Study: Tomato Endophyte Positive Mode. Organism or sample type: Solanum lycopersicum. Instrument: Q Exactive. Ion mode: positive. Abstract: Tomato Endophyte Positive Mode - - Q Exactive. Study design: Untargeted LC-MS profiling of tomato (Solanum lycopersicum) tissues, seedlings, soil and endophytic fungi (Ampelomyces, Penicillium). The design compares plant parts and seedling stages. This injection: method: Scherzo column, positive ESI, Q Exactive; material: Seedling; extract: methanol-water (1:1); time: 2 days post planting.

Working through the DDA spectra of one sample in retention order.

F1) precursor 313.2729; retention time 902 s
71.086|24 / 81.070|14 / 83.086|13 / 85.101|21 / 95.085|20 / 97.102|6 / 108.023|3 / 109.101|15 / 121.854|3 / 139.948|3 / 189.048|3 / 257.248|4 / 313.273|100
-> Ion formula C19H37O3+; adduct and structure open. Estimated probability 1.00.
Peak formulas, by exact mass: m/z 313.273 C19H37O3+ precursor | m/z 257.248 C16H33O2+ loss of C3H4O | m/z 109.101 C8H13+ | m/z 97.102 C7H13+ | m/z 95.085 C7H11+ | m/z 85.101 C6H13+ | m/z 83.086 C6H11+ | m/z 81.070 C6H9+ | m/z 71.086 C5H11+

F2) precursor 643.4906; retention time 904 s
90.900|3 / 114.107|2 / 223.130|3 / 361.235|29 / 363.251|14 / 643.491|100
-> Ion formula C38H68NaO6+; adduct and structure open. Estimated probability 0.95.
Peak formulas, by exact mass: m/z 643.491 C38H68NaO6+ precursor | m/z 363.251 C20H36NaO4+ | m/z 361.235 C20H34NaO4+ | m/z 223.130 C11H20NaO3+

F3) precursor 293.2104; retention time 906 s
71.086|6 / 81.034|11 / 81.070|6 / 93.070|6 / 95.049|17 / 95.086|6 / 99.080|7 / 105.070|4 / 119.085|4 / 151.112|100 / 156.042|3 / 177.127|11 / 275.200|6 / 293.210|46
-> Ion formula C18H29O3+; adduct and structure open. Estimated probability 1.00.
Peak formulas, by exact mass: m/z 293.210 C18H29O3+ precursor | m/z 275.200 C18H27O2+ loss of H2O | m/z 177.127 C12H17O+ loss of C6H12O2 | m/z 151.112 C10H15O+ loss of C8H14O2 | m/z 99.080 C6H11O+ loss of C12H18O2 | m/z 95.086 C7H11+ loss of C11H18O3 | m/z 95.049 C6H7O+ loss of C12H22O2 | m/z 93.070 C7H9+ | m/z 81.070 C6H9+ | m/z 81.034 C5H5O+ | m/z 71.086 C5H11+

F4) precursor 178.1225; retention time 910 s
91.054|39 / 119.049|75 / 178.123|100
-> Ion formula C11H16NO+; adduct and structure open. Estimated probability 1.00.
Chance of each structure for C11H16NO [M]+: 28% trimethyl(phenacyl)azanium, C[N+](C)(C)CC(=O)c1ccccc1 | 18% (2-formylphenyl)methyl-trimethylazanium, C[N+](C)(C)Cc1ccccc1C=O | 13% [(E)-2-(4-hydroxyphenyl)ethenyl]-trimethylazanium, C[N+](C)(C)C=Cc1ccc(O)cc1 | 5% trimethyl-(4-methylbenzoyl)azanium, Cc1ccc(C(=O)[N+](C)(C)C)cc1 | 36% not listed
Peak formulas, by exact mass: m/z 178.123 C11H16NO+ precursor | m/z 119.049 C8H7O+ loss of C3H9N | m/z 91.054 C7H7+ loss of C4H9NO

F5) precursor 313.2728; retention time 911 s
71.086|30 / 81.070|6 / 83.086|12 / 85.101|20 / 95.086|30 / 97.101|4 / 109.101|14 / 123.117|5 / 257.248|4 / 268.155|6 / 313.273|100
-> Ion formula C19H37O3+; adduct and structure open. Likely class: Glycerolipids. Estimated probability 1.00.
Peak formulas, by exact mass: m/z 313.273 C19H37O3+ precursor | m/z 257.248 C16H33O2+ loss of C3H4O | m/z 123.117 C9H15+ loss of C10H22O3 | m/z 109.101 C8H13+ | m/z 97.101 C7H13+ | m/z 95.086 C7H11+ | m/z 85.101 C6H13+ | m/z 83.086 C6H11+ | m/z 81.070 C6H9+ | m/z 71.086 C5H11+

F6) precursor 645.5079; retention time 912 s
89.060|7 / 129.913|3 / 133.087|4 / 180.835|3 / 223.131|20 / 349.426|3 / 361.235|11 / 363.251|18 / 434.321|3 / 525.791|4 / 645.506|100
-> No confident match or formula.

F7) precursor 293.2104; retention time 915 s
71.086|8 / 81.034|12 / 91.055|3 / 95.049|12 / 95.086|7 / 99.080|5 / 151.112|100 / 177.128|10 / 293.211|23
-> Ion formula C18H29O3+; adduct and structure open. Estimated probability 1.00.
Peak formulas, by exact mass: m/z 293.211 C18H29O3+ precursor | m/z 177.128 C12H17O+ loss of C6H12O2 | m/z 151.112 C10H15O+ loss of C8H14O2 | m/z 99.080 C6H11O+ loss of C12H18O2 | m/z 95.086 C7H11+ loss of C11H18O3 | m/z 95.049 C6H7O+ loss of C12H22O2 | m/z 81.034 C5H5O+ | m/z 71.086 C5H11+

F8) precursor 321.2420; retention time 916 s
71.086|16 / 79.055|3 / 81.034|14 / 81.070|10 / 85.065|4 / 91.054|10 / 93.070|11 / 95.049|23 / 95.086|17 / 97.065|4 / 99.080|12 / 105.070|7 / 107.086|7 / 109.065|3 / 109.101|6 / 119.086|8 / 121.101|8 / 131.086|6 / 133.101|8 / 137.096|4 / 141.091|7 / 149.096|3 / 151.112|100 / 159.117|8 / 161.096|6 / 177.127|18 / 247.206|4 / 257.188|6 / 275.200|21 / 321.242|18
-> Ion C20H33O3+, likely [M+H]+ of C20H32O3; structure open. Estimated probability 0.88.
Peak formulas, by exact mass: m/z 321.242 C20H33O3+ precursor | m/z 275.200 C18H27O2+ loss of C2H6O | m/z 177.127 C12H17O+ loss of C8H16O2 | m/z 161.096 C11H13O+ loss of C9H20O2 | m/z 159.117 C12H15+ loss of C8H18O3 | m/z 151.112 C10H15O+ loss of C10H18O2 | m/z 141.091 C8H13O2+ loss of C12H20O | m/z 133.101 C10H13+ loss of C10H20O3 | m/z 131.086 C10H11+ loss of C10H22O3 | m/z 121.101 C9H13+ | m/z 119.086 C9H11+ | m/z 109.101 C8H13+ | m/z 107.086 C8H11+ | m/z 105.070 C8H9+ | m/z 99.080 C6H11O+ | m/z 95.086 C7H11+ | m/z 95.049 C6H7O+ | m/z 93.070 C7H9+ | m/z 91.054 C7H7+ | m/z 81.070 C6H9+ | m/z 81.034 C5H5O+ | m/z 71.086 C5H11+

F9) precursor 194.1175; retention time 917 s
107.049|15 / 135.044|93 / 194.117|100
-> Ion formula C11H16NO2+; adduct and structure open. Estimated probability 0.99.
Peak formulas, by exact mass: m/z 194.117 C11H16NO2+ precursor | m/z 135.044 C8H7O2+ loss of C3H9N | m/z 107.049 C7H7O+ loss of C4H9NO

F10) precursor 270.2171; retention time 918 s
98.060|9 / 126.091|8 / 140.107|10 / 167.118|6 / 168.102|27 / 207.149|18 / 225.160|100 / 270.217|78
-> Ion C14H28N3O2+, likely [M+H]+ of C14H27N3O2; structure open. Estimated probability 0.90.
Peak formulas, by exact mass: m/z 270.217 C14H28N3O2+ precursor | m/z 225.160 C12H21N2O2+ loss of C2H7N | m/z 207.149 C12H19N2O+ loss of C2H9NO | m/z 168.102 C9H14NO2+ loss of C5H14N2 | m/z 167.118 C9H15N2O+ loss of C5H13NO | m/z 140.107 C8H14NO+ loss of C6H14N2O | m/z 126.091 C7H12NO+ loss of C7H16N2O | m/z 98.060 C5H8NO+ loss of C9H20N2O

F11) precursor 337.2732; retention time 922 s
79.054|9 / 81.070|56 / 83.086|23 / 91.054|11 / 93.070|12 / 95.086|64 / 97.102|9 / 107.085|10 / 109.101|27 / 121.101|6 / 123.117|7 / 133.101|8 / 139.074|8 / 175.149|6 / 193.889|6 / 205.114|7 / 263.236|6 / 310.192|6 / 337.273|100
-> Ion formula C21H37O3+; adduct and structure open. Estimated probability 1.00.
Peak formulas, by exact mass: m/z 337.273 C21H37O3+ precursor | m/z 263.236 C18H31O+ loss of C3H6O2 | m/z 175.149 C13H19+ loss of C8H18O3 | m/z 133.101 C10H13+ | m/z 123.117 C9H15+ | m/z 121.101 C9H13+ | m/z 109.101 C8H13+ | m/z 107.085 C8H11+ | m/z 97.102 C7H13+ | m/z 95.086 C7H11+ | m/z 93.070 C7H9+ | m/z 91.054 C7H7+ | m/z 83.086 C6H11+ | m/z 81.070 C6H9+ | m/z 79.054 C6H7+

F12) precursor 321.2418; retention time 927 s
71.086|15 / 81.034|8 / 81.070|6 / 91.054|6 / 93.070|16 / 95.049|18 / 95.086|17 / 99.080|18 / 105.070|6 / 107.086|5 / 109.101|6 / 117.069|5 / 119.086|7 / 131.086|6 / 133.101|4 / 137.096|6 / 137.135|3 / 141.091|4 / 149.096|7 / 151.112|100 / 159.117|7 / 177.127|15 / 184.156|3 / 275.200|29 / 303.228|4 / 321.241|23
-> Ion formula C20H33O3+; adduct and structure open. Estimated probability 1.00.
Peak formulas, by exact mass: m/z 321.241 C20H33O3+ precursor | m/z 275.200 C18H27O2+ loss of C2H6O | m/z 177.127 C12H17O+ loss of C8H16O2 | m/z 159.117 C12H15+ loss of C8H18O3 | m/z 151.112 C10H15O+ loss of C10H18O2 | m/z 149.096 C10H13O+ loss of C10H20O2 | m/z 141.091 C8H13O2+ loss of C12H20O | m/z 137.096 C9H13O+ loss of C11H20O2 | m/z 131.086 C10H11+ loss of C10H22O3 | m/z 119.086 C9H11+ | m/z 117.069 C9H9+ | m/z 109.101 C8H13+ | m/z 107.086 C8H11+ | m/z 105.070 C8H9+ | m/z 99.080 C6H11O+ | m/z 95.086 C7H11+ | m/z 95.049 C6H7O+ | m/z 93.070 C7H9+ | m/z 91.054 C7H7+ | m/z 81.070 C6H9+ | m/z 81.034 C5H5O+ | m/z 71.086 C5H11+

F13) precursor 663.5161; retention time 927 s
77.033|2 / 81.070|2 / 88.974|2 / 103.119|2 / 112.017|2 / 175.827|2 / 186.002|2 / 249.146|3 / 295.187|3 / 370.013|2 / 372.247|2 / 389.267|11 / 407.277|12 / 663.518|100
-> No annotation.

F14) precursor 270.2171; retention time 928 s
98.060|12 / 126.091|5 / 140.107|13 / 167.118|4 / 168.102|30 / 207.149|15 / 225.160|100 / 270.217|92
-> Ion C14H28N3O2+, likely [M+H]+ of C14H27N3O2; structure open. Estimated probability 0.90.
Peak formulas, by exact mass: m/z 270.217 C14H28N3O2+ precursor | m/z 225.160 C12H21N2O2+ loss of C2H7N | m/z 207.149 C12H19N2O+ loss of C2H9NO | m/z 168.102 C9H14NO2+ loss of C5H14N2 | m/z 167.118 C9H15N2O+ loss of C5H13NO | m/z 140.107 C8H14NO+ loss of C6H14N2O | m/z 126.091 C7H12NO+ loss of C7H16N2O | m/z 98.060 C5H8NO+ loss of C9H20N2O

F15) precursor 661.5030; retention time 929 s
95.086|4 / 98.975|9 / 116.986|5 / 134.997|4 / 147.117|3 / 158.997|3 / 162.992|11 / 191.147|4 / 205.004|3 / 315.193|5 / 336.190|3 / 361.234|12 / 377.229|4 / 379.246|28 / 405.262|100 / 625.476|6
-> No annotation.

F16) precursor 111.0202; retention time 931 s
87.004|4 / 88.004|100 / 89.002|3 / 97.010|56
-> Unassigned.

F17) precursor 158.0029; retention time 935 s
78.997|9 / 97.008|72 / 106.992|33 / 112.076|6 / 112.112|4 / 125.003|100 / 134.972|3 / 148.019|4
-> Unassigned.

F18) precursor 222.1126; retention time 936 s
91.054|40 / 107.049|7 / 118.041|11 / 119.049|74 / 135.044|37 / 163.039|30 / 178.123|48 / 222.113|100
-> Ion formula C12H16NO3+; adduct and structure open. Estimated probability 1.00.
Peak formulas, by exact mass: m/z 222.113 C12H16NO3+ precursor | m/z 178.123 C11H16NO+ loss of CO2 | m/z 163.039 C9H7O3+ loss of C3H9N | m/z 135.044 C8H7O2+ loss of C4H9NO | m/z 119.049 C8H7O+ loss of C4H9NO2 | m/z 118.041 C8H6O+• | m/z 107.049 C7H7O+ loss of C5H9NO2 | m/z 91.054 C7H7+ loss of C5H9NO3
